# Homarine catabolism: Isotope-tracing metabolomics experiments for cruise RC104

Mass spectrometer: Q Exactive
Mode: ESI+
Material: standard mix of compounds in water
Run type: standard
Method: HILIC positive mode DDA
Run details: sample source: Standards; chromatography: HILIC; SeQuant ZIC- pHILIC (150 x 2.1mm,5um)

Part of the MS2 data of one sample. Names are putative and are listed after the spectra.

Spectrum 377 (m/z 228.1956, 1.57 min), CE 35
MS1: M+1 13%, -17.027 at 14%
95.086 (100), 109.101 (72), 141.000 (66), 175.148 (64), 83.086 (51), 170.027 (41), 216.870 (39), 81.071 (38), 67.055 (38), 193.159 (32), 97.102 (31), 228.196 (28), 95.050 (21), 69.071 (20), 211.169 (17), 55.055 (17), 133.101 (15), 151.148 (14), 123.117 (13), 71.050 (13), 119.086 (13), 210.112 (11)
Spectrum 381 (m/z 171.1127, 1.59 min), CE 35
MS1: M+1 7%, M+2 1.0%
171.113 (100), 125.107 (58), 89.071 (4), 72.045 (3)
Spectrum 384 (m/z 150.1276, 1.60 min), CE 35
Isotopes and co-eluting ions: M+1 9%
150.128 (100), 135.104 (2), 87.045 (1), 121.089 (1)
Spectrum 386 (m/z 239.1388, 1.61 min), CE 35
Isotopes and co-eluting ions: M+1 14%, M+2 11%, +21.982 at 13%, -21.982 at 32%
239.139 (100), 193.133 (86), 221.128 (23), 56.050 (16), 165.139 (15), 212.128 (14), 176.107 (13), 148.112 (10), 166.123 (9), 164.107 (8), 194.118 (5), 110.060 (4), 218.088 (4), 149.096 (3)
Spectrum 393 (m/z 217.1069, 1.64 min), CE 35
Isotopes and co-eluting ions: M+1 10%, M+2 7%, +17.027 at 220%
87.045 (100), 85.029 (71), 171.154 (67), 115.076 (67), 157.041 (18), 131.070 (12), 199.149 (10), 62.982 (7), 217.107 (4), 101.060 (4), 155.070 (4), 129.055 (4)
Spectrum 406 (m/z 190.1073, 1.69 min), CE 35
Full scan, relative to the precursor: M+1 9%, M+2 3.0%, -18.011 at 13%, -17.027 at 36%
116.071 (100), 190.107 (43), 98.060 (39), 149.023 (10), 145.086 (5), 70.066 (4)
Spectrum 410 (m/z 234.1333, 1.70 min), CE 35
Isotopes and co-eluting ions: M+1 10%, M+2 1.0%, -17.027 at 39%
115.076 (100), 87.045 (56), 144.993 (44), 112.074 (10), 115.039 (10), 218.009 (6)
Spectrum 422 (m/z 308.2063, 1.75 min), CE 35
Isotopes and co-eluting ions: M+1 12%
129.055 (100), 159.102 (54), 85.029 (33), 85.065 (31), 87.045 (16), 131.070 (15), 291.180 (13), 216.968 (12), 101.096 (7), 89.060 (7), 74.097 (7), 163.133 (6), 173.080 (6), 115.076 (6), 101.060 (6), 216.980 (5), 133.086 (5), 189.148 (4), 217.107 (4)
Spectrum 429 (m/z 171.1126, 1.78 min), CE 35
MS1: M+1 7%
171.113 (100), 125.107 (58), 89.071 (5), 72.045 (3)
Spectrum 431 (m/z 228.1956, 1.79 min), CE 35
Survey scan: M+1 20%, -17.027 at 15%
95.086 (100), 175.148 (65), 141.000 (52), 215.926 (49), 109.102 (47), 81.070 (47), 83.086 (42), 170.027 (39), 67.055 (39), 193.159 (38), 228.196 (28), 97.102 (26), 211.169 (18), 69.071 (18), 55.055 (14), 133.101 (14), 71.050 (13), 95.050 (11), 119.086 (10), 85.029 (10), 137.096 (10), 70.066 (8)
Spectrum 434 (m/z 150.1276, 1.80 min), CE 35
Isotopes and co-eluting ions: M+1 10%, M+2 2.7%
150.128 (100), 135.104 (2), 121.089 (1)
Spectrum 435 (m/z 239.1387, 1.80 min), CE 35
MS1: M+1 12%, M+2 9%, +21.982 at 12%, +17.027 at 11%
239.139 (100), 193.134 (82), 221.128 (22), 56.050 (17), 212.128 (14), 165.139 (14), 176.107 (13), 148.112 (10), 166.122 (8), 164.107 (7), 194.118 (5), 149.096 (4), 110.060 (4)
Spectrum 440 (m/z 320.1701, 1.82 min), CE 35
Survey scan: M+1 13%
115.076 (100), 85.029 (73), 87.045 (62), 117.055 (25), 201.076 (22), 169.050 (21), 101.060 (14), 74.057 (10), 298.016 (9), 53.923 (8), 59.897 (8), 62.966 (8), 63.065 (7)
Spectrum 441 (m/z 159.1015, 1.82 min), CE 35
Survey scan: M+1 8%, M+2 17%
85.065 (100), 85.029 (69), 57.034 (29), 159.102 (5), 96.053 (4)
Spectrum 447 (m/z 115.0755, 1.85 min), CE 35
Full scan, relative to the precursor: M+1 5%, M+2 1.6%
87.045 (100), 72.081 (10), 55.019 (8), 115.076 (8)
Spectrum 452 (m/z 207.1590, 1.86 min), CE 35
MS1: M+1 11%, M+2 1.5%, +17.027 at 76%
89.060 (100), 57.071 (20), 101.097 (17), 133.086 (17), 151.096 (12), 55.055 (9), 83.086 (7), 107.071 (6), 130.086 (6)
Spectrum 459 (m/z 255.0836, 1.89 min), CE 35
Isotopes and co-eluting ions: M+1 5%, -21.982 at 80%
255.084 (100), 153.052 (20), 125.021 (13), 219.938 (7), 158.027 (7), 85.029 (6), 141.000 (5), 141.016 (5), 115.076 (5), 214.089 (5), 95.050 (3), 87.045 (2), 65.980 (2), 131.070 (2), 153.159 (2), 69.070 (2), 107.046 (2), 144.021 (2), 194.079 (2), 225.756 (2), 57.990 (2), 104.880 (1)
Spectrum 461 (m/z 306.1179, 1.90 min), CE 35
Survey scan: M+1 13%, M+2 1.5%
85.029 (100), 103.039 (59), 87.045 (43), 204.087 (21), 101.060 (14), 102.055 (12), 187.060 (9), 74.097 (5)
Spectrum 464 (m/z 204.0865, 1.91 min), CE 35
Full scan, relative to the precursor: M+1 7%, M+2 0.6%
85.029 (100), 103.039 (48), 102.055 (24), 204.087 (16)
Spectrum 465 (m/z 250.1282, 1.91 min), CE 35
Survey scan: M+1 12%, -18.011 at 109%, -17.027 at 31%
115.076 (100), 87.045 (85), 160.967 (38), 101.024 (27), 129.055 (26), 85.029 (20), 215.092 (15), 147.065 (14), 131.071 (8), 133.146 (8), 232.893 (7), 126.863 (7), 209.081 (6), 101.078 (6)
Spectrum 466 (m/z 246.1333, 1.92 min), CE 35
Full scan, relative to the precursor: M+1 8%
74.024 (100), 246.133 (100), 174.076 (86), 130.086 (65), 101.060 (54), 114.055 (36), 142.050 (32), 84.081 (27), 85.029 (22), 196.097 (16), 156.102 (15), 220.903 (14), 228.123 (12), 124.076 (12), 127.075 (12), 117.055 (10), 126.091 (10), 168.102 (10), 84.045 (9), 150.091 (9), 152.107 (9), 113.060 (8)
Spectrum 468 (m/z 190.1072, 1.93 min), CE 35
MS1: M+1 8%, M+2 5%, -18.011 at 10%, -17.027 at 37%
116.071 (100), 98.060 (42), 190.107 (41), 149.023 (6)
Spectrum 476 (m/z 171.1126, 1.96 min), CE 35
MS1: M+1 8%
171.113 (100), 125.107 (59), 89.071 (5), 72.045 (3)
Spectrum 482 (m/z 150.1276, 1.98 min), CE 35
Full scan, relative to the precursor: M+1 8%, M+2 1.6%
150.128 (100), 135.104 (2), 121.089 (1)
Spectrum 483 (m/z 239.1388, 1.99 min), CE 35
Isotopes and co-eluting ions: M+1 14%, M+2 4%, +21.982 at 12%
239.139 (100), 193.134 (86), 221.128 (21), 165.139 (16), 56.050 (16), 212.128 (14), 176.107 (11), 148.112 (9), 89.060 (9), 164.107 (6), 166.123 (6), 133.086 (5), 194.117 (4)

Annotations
377 (228.1956): Ion formula C13H26NO2+; adduct and structure open.
Annotated peaks: m/z 228.196 C13H26NO2+ (precursor); m/z 211.169 C13H23O2+ (NH3 lost); m/z 193.159 C13H21O+ (H2O + NH3 lost); m/z 175.148 C13H19+ (2 H2O + NH3 lost); m/z 151.148 C11H19+ (C2H7NO2 lost); m/z 133.101 C10H13+ (C3H13NO2 lost); m/z 123.117 C9H15+; m/z 119.086 C9H11+; m/z 109.101 C8H13+; m/z 97.102 C7H13+; m/z 95.086 C7H11+; m/z 95.050 C6H7O+; m/z 83.086 C6H11+; m/z 81.071 C6H9+; m/z 71.050 C4H7O+; m/z 69.071 C5H9+; m/z 67.055 C5H7+; m/z 55.055 C4H7+
381 (171.1127): C8H15N2O2+; most likely C8H14N2O2 as [M+H]+. No structure assigned.
Annotated peaks: m/z 171.113 C8H15N2O2+ (precursor); m/z 125.107 C7H13N2+ (CH2O2 lost); m/z 89.071 C3H9N2O+ (C5H6O lost); m/z 72.045 C3H6NO+ (C5H9NO lost)
384 (150.1276): Ion formula C10H16N+; adduct and structure open.
Annotated peaks: m/z 150.128 C10H16N+ (precursor); m/z 135.104 C9H13N+•; m/z 121.089 C8H11N+•
386 (239.1388): Ion formula C12H19N2O3+; adduct and structure open.
Annotated peaks: m/z 239.139 C12H19N2O3+ (precursor); m/z 221.128 C12H17N2O2+ (H2O lost); m/z 212.128 C11H18NO3+ (HCN lost); m/z 194.118 C11H16NO2+ (CH3NO lost); m/z 193.133 C11H17N2O+ (CH2O2 lost); m/z 176.107 C11H14NO+ (CH5NO2 lost); m/z 166.123 C10H16NO+ (C2H3NO2 lost); m/z 165.139 C10H17N2+ (C2H2O3 lost); m/z 164.107 C10H14NO+ (C2H5NO2 lost); m/z 149.096 C10H13O+ (C2H6N2O2 lost); m/z 148.112 C10H14N+ (C2H5NO3 lost); m/z 110.060 C6H8NO+; m/z 56.050 C3H6N+
Possible structures for C12H18N2O3 [M+H]+ (probability): 0.04 O=C(O)C1C2CNCC(C2)C2CCCC(=O)N21; 0.04 2-amino-6-(2-formyl-5-methylpyrrol-1-yl)hexanoic acid, Cc1ccc(C=O)n1CCCCC(N)C(=O)O (in silico); 0.03 O=C(O)C1CC2(CN1)CC1(CCCC1)NC2=O; 0.89 none of these
393 (217.1069): Ion formula C10H17O5+; adduct and structure open. Another ion of the same compound would help confirm this.
Annotated peaks: m/z 217.107 C10H17O5+ (precursor); m/z 155.070 C8H11O3+ (C2H6O2 lost); m/z 131.070 C6H11O3+ (C4H6O2 lost); m/z 129.055 C6H9O3+ (C4H8O2 lost); m/z 115.076 C6H11O2+; m/z 101.060 C5H9O2+; m/z 87.045 C4H7O2+; m/z 85.029 C4H5O2+
406 (190.1073): Ion formula C8H16NO4+; adduct and structure open. Class: Carboxylic acids and derivatives.
Annotated peaks: m/z 190.107 C8H16NO4+ (precursor); m/z 145.086 C7H13O3+ (CH3NO lost); m/z 116.071 C5H10NO2+ (C3H6O2 lost); m/z 98.060 C5H8NO+ (C3H8O3 lost); m/z 70.066 C4H8N+
410 (234.1333): Ion formula C10H20NO5+; adduct and structure open.
Annotated peaks: m/z 115.076 C6H11O2+; m/z 115.039 C5H7O3+; m/z 87.045 C4H7O2+
422 (308.2063): Ion formula C14H30NO6+; adduct and structure open.
Annotated peaks: m/z 291.180 C14H27O6+ (NH3 lost); m/z 189.148 C10H21O3+; m/z 163.133 C8H19O3+; m/z 159.102 C8H15O3+; m/z 133.086 C6H13O3+; m/z 131.070 C6H11O3+; m/z 129.055 C6H9O3+; m/z 115.076 C6H11O2+; m/z 101.096 C6H13O+; m/z 101.060 C5H9O2+; m/z 89.060 C4H9O2+; m/z 87.045 C4H7O2+; m/z 85.065 C5H9O+; m/z 85.029 C4H5O2+
429 (171.1126): C8H15N2O2+; most likely C8H14N2O2 as [M+H]+. No structure assigned.
Annotated peaks: m/z 171.113 C8H15N2O2+ (precursor); m/z 125.107 C7H13N2+ (CH2O2 lost); m/z 89.071 C3H9N2O+ (C5H6O lost); m/z 72.045 C3H6NO+ (C5H9NO lost)
431 (228.1956): Ion formula C13H26NO2+; adduct and structure open.
Annotated peaks: m/z 228.196 C13H26NO2+ (precursor); m/z 211.169 C13H23O2+ (NH3 lost); m/z 193.159 C13H21O+ (H2O + NH3 lost); m/z 175.148 C13H19+ (2 H2O + NH3 lost); m/z 133.101 C10H13+ (C3H13NO2 lost); m/z 119.086 C9H11+; m/z 109.102 C8H13+; m/z 97.102 C7H13+; m/z 95.086 C7H11+; m/z 95.050 C6H7O+; m/z 85.029 C4H5O2+; m/z 83.086 C6H11+; m/z 81.070 C6H9+; m/z 71.050 C4H7O+; m/z 70.066 C4H8N+; m/z 69.071 C5H9+; m/z 67.055 C5H7+; m/z 55.055 C4H7+
434 (150.1276): Ion formula C10H16N+; adduct and structure open.
Annotated peaks: m/z 150.128 C10H16N+ (precursor); m/z 135.104 C9H13N+•; m/z 121.089 C8H11N+•
435 (239.1387): Ion formula C12H19N2O3+; adduct and structure open.
Annotated peaks: m/z 239.139 C12H19N2O3+ (precursor); m/z 221.128 C12H17N2O2+ (H2O lost); m/z 212.128 C11H18NO3+ (HCN lost); m/z 194.118 C11H16NO2+ (CH3NO lost); m/z 193.134 C11H17N2O+ (CH2O2 lost); m/z 176.107 C11H14NO+ (CH5NO2 lost); m/z 166.122 C10H16NO+ (C2H3NO2 lost); m/z 165.139 C10H17N2+ (C2H2O3 lost); m/z 164.107 C10H14NO+ (C2H5NO2 lost); m/z 149.096 C10H13O+ (C2H6N2O2 lost); m/z 148.112 C10H14N+ (C2H5NO3 lost); m/z 110.060 C6H8NO+; m/z 56.050 C3H6N+
Possible structures for C12H18N2O3 [M+H]+ (probability): 0.04 O=C(O)C1C2CNCC(C2)C2CCCC(=O)N21; 0.04 2-amino-6-(2-formyl-5-methylpyrrol-1-yl)hexanoic acid, Cc1ccc(C=O)n1CCCCC(N)C(=O)O (in silico); 0.03 O=C(O)C1CC2(CN1)CC1(CCCC1)NC2=O; 0.89 none of these
440 (320.1701): Ion formula C14H26NO7+; adduct and structure open.
Annotated peaks: m/z 201.076 C9H13O5+; m/z 169.050 C8H9O4+; m/z 117.055 C5H9O3+; m/z 115.076 C6H11O2+; m/z 101.060 C5H9O2+; m/z 87.045 C4H7O2+; m/z 85.029 C4H5O2+
441 (159.1015): Ion formula C8H15O3+; adduct and structure open.
Annotated peaks: m/z 159.102 C8H15O3+ (precursor); m/z 85.065 C5H9O+ (C3H6O2 lost); m/z 85.029 C4H5O2+ (C4H10O lost); m/z 57.034 C3H5O+
447 (115.0755): Ion formula C6H11O2+; adduct and structure open.
Annotated peaks: m/z 115.076 C6H11O2+ (precursor); m/z 87.045 C4H7O2+ (C2H4 lost); m/z 55.019 C3H3O+ (C3H8O lost)
Possible structures for C6H10O2 [M+H]+ (probability): 0.10 Ethyl crotonate, CC=CC(=O)OCC; 0.05 Ethyl methacrylate, C=C(C)C(=O)OCC; 0.85 none of these
452 (207.1590): C10H22O4, seen as [M+H]+; assigned to Triethylene glycol monobutyl ether, CCCCOCCOCCOCCO. Class: Organooxygen compounds.
Annotated peaks: m/z 151.096 C6H15O4+ (*OCCOCCOCCO); m/z 133.086 C6H13O3+ (*CCOCCOCCO); m/z 107.071 C4H11O3+ (*OCCOCCO); m/z 101.097 C6H13O+ (*CCOCCCC); m/z 89.060 C4H9O2+ (*CCOCCO); m/z 83.086 C6H11+; m/z 57.071 C4H9+ (*CCCC); m/z 55.055 C4H7+
Possible structures for C10H22O4 [M+H]+ (probability): 0.96 Triethylene glycol monobutyl ether, CCCCOCCOCCOCCO; 0.04 none of these
459 (255.0836): C10H16NaO6+; most likely C10H16O6 as [M+Na]+. No structure assigned.
Annotated peaks: m/z 255.084 C10H16NaO6+ (precursor); m/z 153.052 C6H10NaO3+; m/z 141.016 C4H6NaO4+; m/z 131.070 C6H11O3+; m/z 125.021 C4H6NaO3+; m/z 115.076 C6H11O2+; m/z 95.050 C6H7O+; m/z 87.045 C4H7O2+; m/z 85.029 C4H5O2+; m/z 69.070 C5H9+
461 (306.1179): Ion formula C12H20NO8+; adduct and structure open.
Annotated peaks: m/z 204.087 C8H14NO5+; m/z 187.060 C8H11O5+; m/z 103.039 C4H7O3+; m/z 101.060 C5H9O2+; m/z 87.045 C4H7O2+; m/z 85.029 C4H5O2+
464 (204.0865): Ion formula C8H14NO5+; adduct and structure open.
Annotated peaks: m/z 204.087 C8H14NO5+ (precursor); m/z 103.039 C4H7O3+; m/z 102.055 C4H8NO2+; m/z 85.029 C4H5O2+
465 (250.1282): Ion formula C10H20NO6+; adduct and structure open.
Annotated peaks: m/z 215.092 C10H15O5+ (H2O + NH3 lost); m/z 147.065 C6H11O4+; m/z 131.071 C6H11O3+; m/z 129.055 C6H9O3+; m/z 115.076 C6H11O2+; m/z 101.024 C4H5O3+; m/z 87.045 C4H7O2+; m/z 85.029 C4H5O2+
466 (246.1333): C11H20NO5+; most likely C11H19NO5 as [M+H]+. No structure assigned. Class: Carboxylic acids and derivatives.
Annotated peaks: m/z 246.133 C11H20NO5+ (precursor); m/z 228.123 C11H18NO4+ (H2O lost); m/z 196.097 C10H14NO3+ (CH6O2 lost); m/z 174.076 C7H12NO4+ (C4H8O lost); m/z 168.102 C9H14NO2+ (C2H6O3 lost); m/z 156.102 C8H14NO2+ (C3H6O3 lost); m/z 152.107 C9H14NO+ (C2H6O4 lost); m/z 150.091 C9H12NO+ (C2H8O4 lost); m/z 142.050 C6H8NO3+; m/z 130.086 C6H12NO2+; m/z 127.075 C7H11O2+; m/z 126.091 C7H12NO+; m/z 124.076 C7H10NO+; m/z 117.055 C5H9O3+; m/z 114.055 C5H8NO2+; m/z 113.060 C6H9O2+; m/z 101.060 C5H9O2+; m/z 85.029 C4H5O2+; m/z 84.081 C5H10N+; m/z 84.045 C4H6NO+; m/z 74.024 C2H4NO2+
468 (190.1072): Ion formula C8H16NO4+; adduct and structure open.
Annotated peaks: m/z 190.107 C8H16NO4+ (precursor); m/z 116.071 C5H10NO2+ (C3H6O2 lost); m/z 98.060 C5H8NO+ (C3H8O3 lost)
476 (171.1126): C8H15N2O2+; most likely C8H14N2O2 as [M+H]+. No structure assigned. Class: Carboxylic acids and derivatives.
Annotated peaks: m/z 171.113 C8H15N2O2+ (precursor); m/z 125.107 C7H13N2+ (CH2O2 lost); m/z 89.071 C3H9N2O+ (C5H6O lost); m/z 72.045 C3H6NO+ (C5H9NO lost)
482 (150.1276): Ion formula C10H16N+; adduct and structure open.
Annotated peaks: m/z 150.128 C10H16N+ (precursor); m/z 135.104 C9H13N+•; m/z 121.089 C8H11N+•
483 (239.1388): Ion formula C12H19N2O3+; adduct and structure open.
Annotated peaks: m/z 239.139 C12H19N2O3+ (precursor); m/z 221.128 C12H17N2O2+ (H2O lost); m/z 212.128 C11H18NO3+ (HCN lost); m/z 194.117 C11H16NO2+ (CH3NO lost); m/z 193.134 C11H17N2O+ (CH2O2 lost); m/z 176.107 C11H14NO+ (CH5NO2 lost); m/z 166.123 C10H16NO+ (C2H3NO2 lost); m/z 165.139 C10H17N2+ (C2H2O3 lost); m/z 164.107 C10H14NO+ (C2H5NO2 lost); m/z 148.112 C10H14N+ (C2H5NO3 lost); m/z 56.050 C3H6N+
